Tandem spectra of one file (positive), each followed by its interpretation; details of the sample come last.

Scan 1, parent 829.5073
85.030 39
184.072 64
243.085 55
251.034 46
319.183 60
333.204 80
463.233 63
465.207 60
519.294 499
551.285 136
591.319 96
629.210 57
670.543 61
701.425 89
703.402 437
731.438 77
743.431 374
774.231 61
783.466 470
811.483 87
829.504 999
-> Unassigned. It comes off at 7.6 min.

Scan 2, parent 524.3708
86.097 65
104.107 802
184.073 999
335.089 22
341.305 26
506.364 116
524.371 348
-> Fragments are those of a lysophosphatidylcholine. Mass fits LPC 18:0, C26H54NO7P, as [M+H]+. It comes off at 7.5 min.
Peaks:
- 86.097 = C5H12N+
- 104.107 = C5H14NO+
- 184.073 = C5H15NO4P+
- 524.371 = C26H55NO7P+ precursor

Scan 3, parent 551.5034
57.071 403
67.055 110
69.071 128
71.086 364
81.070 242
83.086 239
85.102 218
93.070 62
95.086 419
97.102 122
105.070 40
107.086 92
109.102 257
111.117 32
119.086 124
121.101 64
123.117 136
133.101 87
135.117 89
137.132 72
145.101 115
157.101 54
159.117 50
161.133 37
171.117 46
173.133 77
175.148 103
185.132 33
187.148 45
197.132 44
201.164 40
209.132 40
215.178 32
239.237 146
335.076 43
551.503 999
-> Composition C35H67O4+; not identified further. Likely class: Glycerolipids. (p = 1.00). It comes off at 7.5 min.
Peaks:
- 57.071 = C4H9+
- 67.055 = C5H7+
- 69.071 = C5H9+
- 71.086 = C5H11+
- 81.070 = C6H9+
- 83.086 = C6H11+
- 85.102 = C6H13+
- 93.070 = C7H9+
- 95.086 = C7H11+
- 97.102 = C7H13+
- 105.070 = C8H9+
- 107.086 = C8H11+
- 109.102 = C8H13+
- 111.117 = C8H15+
- 119.086 = C9H11+
- 121.101 = C9H13+
- 123.117 = C9H15+
- 133.101 = C10H13+
- 135.117 = C10H15+
- 137.132 = C10H17+
- 145.101 = C11H13+
- 157.101 = C12H13+
- 159.117 = C12H15+
- 161.133 = C12H17+
- 171.117 = C13H15+
- 173.133 = C13H17+
- 175.148 = C13H19+
- 185.132 = C14H17+
- 187.148 = C14H19+
- 197.132 = C15H17+
- 201.164 = C15H21+
- 239.237 = C16H31O+
- 551.503 = C35H67O4+ precursor

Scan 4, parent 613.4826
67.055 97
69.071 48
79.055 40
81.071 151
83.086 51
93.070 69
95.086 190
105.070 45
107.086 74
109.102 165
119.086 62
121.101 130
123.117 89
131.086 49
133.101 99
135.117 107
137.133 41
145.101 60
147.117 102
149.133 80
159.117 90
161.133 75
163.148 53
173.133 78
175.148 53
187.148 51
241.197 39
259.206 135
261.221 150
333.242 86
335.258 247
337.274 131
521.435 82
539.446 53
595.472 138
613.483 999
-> Composition C39H65O5+; not identified further. Likely class: Glycerolipids. (p = 1.00). It comes off at 7.6 min.
Peaks:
- 67.055 = C5H7+
- 69.071 = C5H9+
- 79.055 = C6H7+
- 81.071 = C6H9+
- 83.086 = C6H11+
- 93.070 = C7H9+
- 95.086 = C7H11+
- 105.070 = C8H9+
- 107.086 = C8H11+
- 109.102 = C8H13+
- 119.086 = C9H11+
- 121.101 = C9H13+
- 123.117 = C9H15+
- 131.086 = C10H11+
- 133.101 = C10H13+
- 135.117 = C10H15+
- 137.133 = C10H17+
- 145.101 = C11H13+
- 147.117 = C11H15+
- 149.133 = C11H17+
- 159.117 = C12H15+
- 161.133 = C12H17+
- 163.148 = C12H19+
- 173.133 = C13H17+
- 175.148 = C13H19+
- 187.148 = C14H19+
- 259.206 = C18H27O+
- 261.221 = C18H29O+
- 333.242 = C21H33O3+
- 335.258 = C21H35O3+
- 337.274 = C21H37O3+
- 521.435 = C36H57O2+ loss of C3H8O3
- 539.446 = C36H59O3+ loss of C3H6O2
- 595.472 = C39H63O4+ loss of H2O
- 613.483 = C39H65O5+ precursor

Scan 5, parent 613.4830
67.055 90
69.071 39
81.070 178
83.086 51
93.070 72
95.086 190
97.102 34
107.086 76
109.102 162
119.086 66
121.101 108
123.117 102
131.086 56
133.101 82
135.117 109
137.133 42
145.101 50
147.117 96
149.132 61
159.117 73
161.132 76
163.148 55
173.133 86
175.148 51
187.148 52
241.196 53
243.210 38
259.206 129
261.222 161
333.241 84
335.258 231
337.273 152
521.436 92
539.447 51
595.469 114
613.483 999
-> Composition C39H65O5+; not identified further. Likely class: Glycerolipids. (p = 1.00). It comes off at 7.5 min.
Peaks:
- 67.055 = C5H7+
- 69.071 = C5H9+
- 81.070 = C6H9+
- 83.086 = C6H11+
- 93.070 = C7H9+
- 95.086 = C7H11+
- 97.102 = C7H13+
- 107.086 = C8H11+
- 109.102 = C8H13+
- 119.086 = C9H11+
- 121.101 = C9H13+
- 123.117 = C9H15+
- 131.086 = C10H11+
- 133.101 = C10H13+
- 135.117 = C10H15+
- 137.133 = C10H17+
- 145.101 = C11H13+
- 147.117 = C11H15+
- 149.132 = C11H17+
- 159.117 = C12H15+
- 161.132 = C12H17+
- 163.148 = C12H19+
- 173.133 = C13H17+
- 175.148 = C13H19+
- 187.148 = C14H19+
- 241.196 = C18H25+
- 243.210 = C18H27+
- 259.206 = C18H27O+
- 261.222 = C18H29O+
- 333.241 = C21H33O3+
- 335.258 = C21H35O3+
- 337.273 = C21H37O3+
- 521.436 = C36H57O2+ loss of C3H8O3
- 539.447 = C36H59O3+ loss of C3H6O2
- 613.483 = C39H65O5+ precursor

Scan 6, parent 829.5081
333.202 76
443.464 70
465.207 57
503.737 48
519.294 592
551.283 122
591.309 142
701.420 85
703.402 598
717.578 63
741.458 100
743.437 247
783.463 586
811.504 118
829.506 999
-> Unknown. It comes off at 7.6 min.

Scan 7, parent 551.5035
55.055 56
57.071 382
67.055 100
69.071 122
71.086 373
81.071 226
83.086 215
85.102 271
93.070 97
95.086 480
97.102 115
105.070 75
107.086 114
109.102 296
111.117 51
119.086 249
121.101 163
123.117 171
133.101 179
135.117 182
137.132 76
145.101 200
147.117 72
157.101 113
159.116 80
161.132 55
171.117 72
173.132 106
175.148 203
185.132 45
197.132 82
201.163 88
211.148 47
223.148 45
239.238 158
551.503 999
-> Composition C35H67O4+; not identified further. Likely class: Glycerolipids. (p = 1.00). It comes off at 7.5 min.
Peaks:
- 55.055 = C4H7+
- 57.071 = C4H9+
- 67.055 = C5H7+
- 69.071 = C5H9+
- 71.086 = C5H11+
- 81.071 = C6H9+
- 83.086 = C6H11+
- 85.102 = C6H13+
- 93.070 = C7H9+
- 95.086 = C7H11+
- 97.102 = C7H13+
- 105.070 = C8H9+
- 107.086 = C8H11+
- 109.102 = C8H13+
- 111.117 = C8H15+
- 119.086 = C9H11+
- 121.101 = C9H13+
- 123.117 = C9H15+
- 133.101 = C10H13+
- 135.117 = C10H15+
- 137.132 = C10H17+
- 145.101 = C11H13+
- 147.117 = C11H15+
- 157.101 = C12H13+
- 159.116 = C12H15+
- 161.132 = C12H17+
- 171.117 = C13H15+
- 173.132 = C13H17+
- 175.148 = C13H19+
- 185.132 = C14H17+
- 197.132 = C15H17+
- 201.163 = C15H21+
- 211.148 = C16H19+
- 239.238 = C16H31O+
- 551.503 = C35H67O4+ precursor

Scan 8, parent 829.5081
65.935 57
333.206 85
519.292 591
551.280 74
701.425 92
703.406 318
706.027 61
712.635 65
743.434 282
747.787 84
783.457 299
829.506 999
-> No confident match or formula. It comes off at 7.5 min.

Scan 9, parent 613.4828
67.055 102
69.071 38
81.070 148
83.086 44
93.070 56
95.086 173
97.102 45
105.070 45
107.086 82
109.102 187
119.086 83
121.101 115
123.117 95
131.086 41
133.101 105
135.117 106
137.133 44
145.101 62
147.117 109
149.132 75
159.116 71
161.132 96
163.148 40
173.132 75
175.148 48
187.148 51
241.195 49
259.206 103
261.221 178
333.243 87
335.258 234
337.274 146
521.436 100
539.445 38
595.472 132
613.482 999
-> Composition C39H65O5+; not identified further. Likely class: Glycerolipids. (p = 1.00). It comes off at 7.5 min.
Peaks:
- 67.055 = C5H7+
- 69.071 = C5H9+
- 81.070 = C6H9+
- 83.086 = C6H11+
- 93.070 = C7H9+
- 95.086 = C7H11+
- 97.102 = C7H13+
- 105.070 = C8H9+
- 107.086 = C8H11+
- 109.102 = C8H13+
- 119.086 = C9H11+
- 121.101 = C9H13+
- 123.117 = C9H15+
- 131.086 = C10H11+
- 133.101 = C10H13+
- 135.117 = C10H15+
- 137.133 = C10H17+
- 145.101 = C11H13+
- 147.117 = C11H15+
- 149.132 = C11H17+
- 159.116 = C12H15+
- 161.132 = C12H17+
- 163.148 = C12H19+
- 173.132 = C13H17+
- 175.148 = C13H19+
- 187.148 = C14H19+
- 241.195 = C18H25+
- 259.206 = C18H27O+
- 261.221 = C18H29O+
- 333.243 = C21H33O3+
- 335.258 = C21H35O3+
- 337.274 = C21H37O3+
- 521.436 = C36H57O2+ loss of C3H8O3
- 539.445 = C36H59O3+ loss of C3H6O2
- 595.472 = C39H63O4+ loss of H2O
- 613.482 = C39H65O5+ precursor

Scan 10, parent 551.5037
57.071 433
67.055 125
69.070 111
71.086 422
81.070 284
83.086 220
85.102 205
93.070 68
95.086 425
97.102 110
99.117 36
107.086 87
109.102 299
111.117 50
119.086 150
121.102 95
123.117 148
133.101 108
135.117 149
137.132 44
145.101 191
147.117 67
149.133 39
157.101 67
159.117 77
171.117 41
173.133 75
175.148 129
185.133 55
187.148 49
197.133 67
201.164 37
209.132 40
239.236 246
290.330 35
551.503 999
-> Tentative composition C35H67O4+. It comes off at 7.5 min.
Peaks:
- 57.071 = C4H9+
- 67.055 = C5H7+
- 69.070 = C5H9+
- 71.086 = C5H11+
- 81.070 = C6H9+
- 83.086 = C6H11+
- 85.102 = C6H13+
- 93.070 = C7H9+
- 95.086 = C7H11+
- 97.102 = C7H13+
- 99.117 = C7H15+
- 107.086 = C8H11+
- 109.102 = C8H13+
- 111.117 = C8H15+
- 119.086 = C9H11+
- 121.102 = C9H13+
- 123.117 = C9H15+
- 133.101 = C10H13+
- 135.117 = C10H15+
- 137.132 = C10H17+
- 145.101 = C11H13+
- 147.117 = C11H15+
- 149.133 = C11H17+
- 157.101 = C12H13+
- 159.117 = C12H15+
- 171.117 = C13H15+
- 173.133 = C13H17+
- 175.148 = C13H19+
- 185.133 = C14H17+
- 187.148 = C14H19+
- 197.133 = C15H17+
- 201.164 = C15H21+
- 239.236 = C16H31O+
- 551.503 = C35H67O4+ precursor

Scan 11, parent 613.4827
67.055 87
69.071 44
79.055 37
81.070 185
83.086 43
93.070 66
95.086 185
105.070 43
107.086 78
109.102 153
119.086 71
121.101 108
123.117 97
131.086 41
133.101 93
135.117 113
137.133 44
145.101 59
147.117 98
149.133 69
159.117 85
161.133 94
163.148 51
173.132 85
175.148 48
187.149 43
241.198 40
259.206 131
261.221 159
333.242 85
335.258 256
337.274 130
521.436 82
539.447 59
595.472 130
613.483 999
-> Composition C39H65O5+; not identified further. Likely class: Glycerolipids. (p = 1.00). It comes off at 7.6 min.
Peaks:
- 67.055 = C5H7+
- 69.071 = C5H9+
- 79.055 = C6H7+
- 81.070 = C6H9+
- 83.086 = C6H11+
- 93.070 = C7H9+
- 95.086 = C7H11+
- 105.070 = C8H9+
- 107.086 = C8H11+
- 109.102 = C8H13+
- 119.086 = C9H11+
- 121.101 = C9H13+
- 123.117 = C9H15+
- 131.086 = C10H11+
- 133.101 = C10H13+
- 135.117 = C10H15+
- 137.133 = C10H17+
- 145.101 = C11H13+
- 147.117 = C11H15+
- 149.133 = C11H17+
- 159.117 = C12H15+
- 161.133 = C12H17+
- 163.148 = C12H19+
- 173.132 = C13H17+
- 175.148 = C13H19+
- 187.149 = C14H19+
- 259.206 = C18H27O+
- 261.221 = C18H29O+
- 333.242 = C21H33O3+
- 335.258 = C21H35O3+
- 337.274 = C21H37O3+
- 521.436 = C36H57O2+ loss of C3H8O3
- 539.447 = C36H59O3+ loss of C3H6O2
- 595.472 = C39H63O4+ loss of H2O
- 613.483 = C39H65O5+ precursor

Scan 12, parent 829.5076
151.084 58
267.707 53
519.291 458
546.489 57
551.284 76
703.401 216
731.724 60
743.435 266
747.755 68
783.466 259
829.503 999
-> No confident match or formula. It comes off at 7.5 min.

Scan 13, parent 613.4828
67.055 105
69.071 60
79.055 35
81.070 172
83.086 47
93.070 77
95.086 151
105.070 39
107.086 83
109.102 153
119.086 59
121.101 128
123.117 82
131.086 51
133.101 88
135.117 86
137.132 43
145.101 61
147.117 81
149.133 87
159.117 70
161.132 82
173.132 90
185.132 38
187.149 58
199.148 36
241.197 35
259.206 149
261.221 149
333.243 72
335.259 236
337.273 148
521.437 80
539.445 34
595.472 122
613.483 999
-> Composition C39H65O5+; not identified further. Likely class: Glycerolipids. (p = 1.00). It comes off at 7.5 min.
Peaks:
- 67.055 = C5H7+
- 69.071 = C5H9+
- 79.055 = C6H7+
- 81.070 = C6H9+
- 83.086 = C6H11+
- 93.070 = C7H9+
- 95.086 = C7H11+
- 105.070 = C8H9+
- 107.086 = C8H11+
- 109.102 = C8H13+
- 119.086 = C9H11+
- 121.101 = C9H13+
- 123.117 = C9H15+
- 131.086 = C10H11+
- 133.101 = C10H13+
- 135.117 = C10H15+
- 137.132 = C10H17+
- 145.101 = C11H13+
- 147.117 = C11H15+
- 149.133 = C11H17+
- 159.117 = C12H15+
- 161.132 = C12H17+
- 173.132 = C13H17+
- 185.132 = C14H17+
- 187.149 = C14H19+
- 199.148 = C15H19+
- 259.206 = C18H27O+
- 261.221 = C18H29O+
- 333.243 = C21H33O3+
- 335.259 = C21H35O3+
- 337.273 = C21H37O3+
- 521.437 = C36H57O2+ loss of C3H8O3
- 539.445 = C36H59O3+ loss of C3H6O2
- 595.472 = C39H63O4+ loss of H2O
- 613.483 = C39H65O5+ precursor

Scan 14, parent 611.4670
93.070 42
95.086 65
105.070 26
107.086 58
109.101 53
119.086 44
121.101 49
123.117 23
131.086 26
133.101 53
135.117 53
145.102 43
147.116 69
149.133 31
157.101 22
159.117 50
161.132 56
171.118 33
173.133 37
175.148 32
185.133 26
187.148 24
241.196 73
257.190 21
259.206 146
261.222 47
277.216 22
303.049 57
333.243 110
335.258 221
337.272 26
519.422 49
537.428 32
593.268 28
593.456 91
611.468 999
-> Composition C39H63O5+; not identified further. (p = 0.99). It comes off at 7.6 min.
Peaks:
- 93.070 = C7H9+
- 95.086 = C7H11+
- 105.070 = C8H9+
- 107.086 = C8H11+
- 109.101 = C8H13+
- 119.086 = C9H11+
- 121.101 = C9H13+
- 123.117 = C9H15+
- 131.086 = C10H11+
- 133.101 = C10H13+
- 135.117 = C10H15+
- 145.102 = C11H13+
- 147.116 = C11H15+
- 149.133 = C11H17+
- 157.101 = C12H13+
- 159.117 = C12H15+
- 161.132 = C12H17+
- 171.118 = C13H15+
- 173.133 = C13H17+
- 175.148 = C13H19+
- 185.133 = C14H17+
- 187.148 = C14H19+
- 241.196 = C18H25+
- 257.190 = C18H25O+
- 259.206 = C18H27O+
- 261.222 = C18H29O+
- 277.216 = C18H29O2+
- 333.243 = C21H33O3+
- 335.258 = C21H35O3+
- 337.272 = C21H37O3+
- 519.422 = C36H55O2+ loss of C3H8O3
- 537.428 = C36H57O3+ loss of C3H6O2
- 593.456 = C39H61O4+ loss of H2O
- 611.468 = C39H63O5+ precursor

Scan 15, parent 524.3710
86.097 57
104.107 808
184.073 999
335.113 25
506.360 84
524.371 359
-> Lipid: LPC 18:0 (C26H54NO7P, [M+H]+). It comes off at 7.4 min.
Peaks:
- 86.097 = C5H12N+
- 104.107 = C5H14NO+
- 184.073 = C5H15NO4P+
- 506.360 = C26H53NO6P+ loss of H2O
- 524.371 = C26H55NO7P+ precursor

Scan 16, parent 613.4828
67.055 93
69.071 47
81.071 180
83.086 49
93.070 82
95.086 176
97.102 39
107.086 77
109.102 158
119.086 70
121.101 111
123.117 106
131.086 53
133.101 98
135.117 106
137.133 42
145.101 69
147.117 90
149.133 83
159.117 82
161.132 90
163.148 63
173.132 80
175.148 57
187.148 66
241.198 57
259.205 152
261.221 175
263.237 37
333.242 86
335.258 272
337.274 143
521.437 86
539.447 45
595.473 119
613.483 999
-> Composition C39H65O5+; not identified further. Likely class: Glycerolipids. (p = 1.00). It comes off at 7.6 min.
Peaks:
- 67.055 = C5H7+
- 69.071 = C5H9+
- 81.071 = C6H9+
- 83.086 = C6H11+
- 93.070 = C7H9+
- 95.086 = C7H11+
- 97.102 = C7H13+
- 107.086 = C8H11+
- 109.102 = C8H13+
- 119.086 = C9H11+
- 121.101 = C9H13+
- 123.117 = C9H15+
- 131.086 = C10H11+
- 133.101 = C10H13+
- 135.117 = C10H15+
- 137.133 = C10H17+
- 145.101 = C11H13+
- 147.117 = C11H15+
- 149.133 = C11H17+
- 159.117 = C12H15+
- 161.132 = C12H17+
- 163.148 = C12H19+
- 173.132 = C13H17+
- 175.148 = C13H19+
- 187.148 = C14H19+
- 259.205 = C18H27O+
- 261.221 = C18H29O+
- 263.237 = C18H31O+
- 333.242 = C21H33O3+
- 335.258 = C21H35O3+
- 337.274 = C21H37O3+
- 521.437 = C36H57O2+ loss of C3H8O3
- 539.447 = C36H59O3+ loss of C3H6O2
- 595.473 = C39H63O4+ loss of H2O
- 613.483 = C39H65O5+ precursor

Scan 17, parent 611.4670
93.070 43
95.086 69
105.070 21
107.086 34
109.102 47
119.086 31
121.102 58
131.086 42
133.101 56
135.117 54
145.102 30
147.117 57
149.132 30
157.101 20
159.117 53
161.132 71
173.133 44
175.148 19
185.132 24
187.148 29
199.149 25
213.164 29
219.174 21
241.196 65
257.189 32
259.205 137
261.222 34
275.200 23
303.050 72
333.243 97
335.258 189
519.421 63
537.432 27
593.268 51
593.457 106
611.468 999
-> Composition C39H63O5+; not identified further. (p = 0.99). It comes off at 7.6 min.
Peaks:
- 93.070 = C7H9+
- 95.086 = C7H11+
- 105.070 = C8H9+
- 107.086 = C8H11+
- 109.102 = C8H13+
- 119.086 = C9H11+
- 121.102 = C9H13+
- 131.086 = C10H11+
- 133.101 = C10H13+
- 135.117 = C10H15+
- 145.102 = C11H13+
- 147.117 = C11H15+
- 149.132 = C11H17+
- 157.101 = C12H13+
- 159.117 = C12H15+
- 161.132 = C12H17+
- 173.133 = C13H17+
- 175.148 = C13H19+
- 185.132 = C14H17+
- 187.148 = C14H19+
- 199.149 = C15H19+
- 213.164 = C16H21+
- 219.174 = C15H23O+
- 241.196 = C18H25+
- 257.189 = C18H25O+
- 259.205 = C18H27O+
- 261.222 = C18H29O+
- 275.200 = C18H27O2+
- 333.243 = C21H33O3+
- 335.258 = C21H35O3+
- 519.421 = C36H55O2+ loss of C3H8O3
- 537.432 = C36H57O3+ loss of C3H6O2
- 593.457 = C39H61O4+ loss of H2O
- 611.468 = C39H63O5+ precursor

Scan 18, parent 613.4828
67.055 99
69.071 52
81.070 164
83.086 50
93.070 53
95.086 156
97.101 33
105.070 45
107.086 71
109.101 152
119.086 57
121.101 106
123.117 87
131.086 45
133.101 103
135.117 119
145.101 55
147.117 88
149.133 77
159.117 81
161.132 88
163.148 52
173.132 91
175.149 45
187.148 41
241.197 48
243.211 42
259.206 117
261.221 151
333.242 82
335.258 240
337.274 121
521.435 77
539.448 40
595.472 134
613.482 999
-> Composition C39H65O5+; not identified further. Likely class: Glycerolipids. (p = 1.00). It comes off at 7.5 min.
Peaks:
- 67.055 = C5H7+
- 69.071 = C5H9+
- 81.070 = C6H9+
- 83.086 = C6H11+
- 93.070 = C7H9+
- 95.086 = C7H11+
- 97.101 = C7H13+
- 105.070 = C8H9+
- 107.086 = C8H11+
- 109.101 = C8H13+
- 119.086 = C9H11+
- 121.101 = C9H13+
- 123.117 = C9H15+
- 131.086 = C10H11+
- 133.101 = C10H13+
- 135.117 = C10H15+
- 145.101 = C11H13+
- 147.117 = C11H15+
- 149.133 = C11H17+
- 159.117 = C12H15+
- 161.132 = C12H17+
- 163.148 = C12H19+
- 173.132 = C13H17+
- 175.149 = C13H19+
- 187.148 = C14H19+
- 243.211 = C18H27+
- 259.206 = C18H27O+
- 261.221 = C18H29O+
- 333.242 = C21H33O3+
- 335.258 = C21H35O3+
- 337.274 = C21H37O3+
- 521.435 = C36H57O2+ loss of C3H8O3
- 539.448 = C36H59O3+ loss of C3H6O2
- 595.472 = C39H63O4+ loss of H2O
- 613.482 = C39H65O5+ precursor

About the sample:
Species: Cirsium pitcheri
Mass spectrometer: Orbitrap Fusion
Setting: botanical garden, adult live plants
Material: leaf
Data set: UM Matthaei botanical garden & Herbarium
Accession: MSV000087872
